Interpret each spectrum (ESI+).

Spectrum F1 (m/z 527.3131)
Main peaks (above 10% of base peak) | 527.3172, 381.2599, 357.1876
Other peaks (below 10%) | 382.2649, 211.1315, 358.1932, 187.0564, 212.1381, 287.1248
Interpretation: [M+Na]+ of C26H48O9: Rha-C10-C10, CCCCCCCC(CC(=O)O)OC(=O)CC(CCCCCCC)OC1OC(C)C(O)C(O)C1O, or an isomer much like it. Likely class: Fatty Acyls. Confidence 0.94. Retention time: 3.1 min.
Fragment ions: 527.3172: C26H48NaO9+ precursor | 381.2599: C20H38NaO5+
Chance of each structure for C26H48O9 [M+Na]+: Rha-C10-C10, CCCCCCCC(CC(=O)O)OC(=O)CC(CCCCCCC)OC1OC(C)C(O)C(O)C1O, p=0.40 | other, p=0.60

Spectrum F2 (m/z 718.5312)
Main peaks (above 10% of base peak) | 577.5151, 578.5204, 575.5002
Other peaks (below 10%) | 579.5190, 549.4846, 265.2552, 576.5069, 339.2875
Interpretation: Ion formula C39H77NO8P+; adduct and structure open. Likely class: Glycerophospholipids. Confidence 1.00. Retention time: 3.5 min.
Fragment ions: 577.5151: C37H69O4+

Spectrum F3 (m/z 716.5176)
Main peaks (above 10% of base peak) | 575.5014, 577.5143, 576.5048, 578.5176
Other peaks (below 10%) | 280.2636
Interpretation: Ion formula C39H75NO8P+; adduct and structure open. Confidence 1.00. Retention time: 5.2 min.
Fragment ions: 575.5014: C37H67O4+

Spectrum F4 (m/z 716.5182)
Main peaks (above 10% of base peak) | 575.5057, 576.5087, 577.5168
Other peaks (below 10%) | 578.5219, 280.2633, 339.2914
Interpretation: C39H75NO8P+; most likely C39H74NO8P as [M+H]+. No structure assigned. Likely class: Glycerophospholipids. Confidence 0.99. Retention time: 5.8 min.
Fragment ions: 576.5087: C33H71NO4P+ | 575.5057: C37H67O4+ | 280.2633: C18H34NO+

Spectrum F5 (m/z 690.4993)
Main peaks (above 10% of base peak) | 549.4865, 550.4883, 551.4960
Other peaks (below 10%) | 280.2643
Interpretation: Ion formula C37H73NO8P+; adduct and structure open. Likely class: Glycerophospholipids. Confidence 0.97. Retention time: 6.3 min.
Fragment ions: 549.4865: C35H65O4+ | 280.2643: C18H34NO+

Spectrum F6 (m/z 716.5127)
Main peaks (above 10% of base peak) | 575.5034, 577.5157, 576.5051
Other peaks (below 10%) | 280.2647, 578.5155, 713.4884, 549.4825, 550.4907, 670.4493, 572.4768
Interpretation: Ion formula C39H75NO8P+; adduct and structure open. Confidence 1.00. Retention time: 6.4 min.
Fragment ions: 578.5155: C36H68NO4+ | 575.5034: C37H67O4+ | 572.4768: C33H67NO4P+ | 550.4907: C31H69NO4P+ | 280.2647: C18H34NO+

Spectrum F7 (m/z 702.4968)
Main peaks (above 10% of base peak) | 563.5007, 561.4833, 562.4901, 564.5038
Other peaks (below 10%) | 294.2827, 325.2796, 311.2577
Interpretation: C38H73NO8P+; most likely C38H72NO8P as [M+H]+. No structure assigned. Confidence 0.97. Retention time: 9.7 min.
Fragment ions: 562.4901: C32H69NO4P+ | 311.2577: C19H35O3+ | 294.2827: C19H36NO+

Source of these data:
Source: Pseudomonas
Mass spectrometer: micrOTOF-Q II
Preparation in this study: Isolates cultured and extracted; LC-MS/MS on a Bruker micrOTOF-Q II.
Method: micrOTOF-Q II LC-MS/MS
Study: 262 Pseudomonas Collection
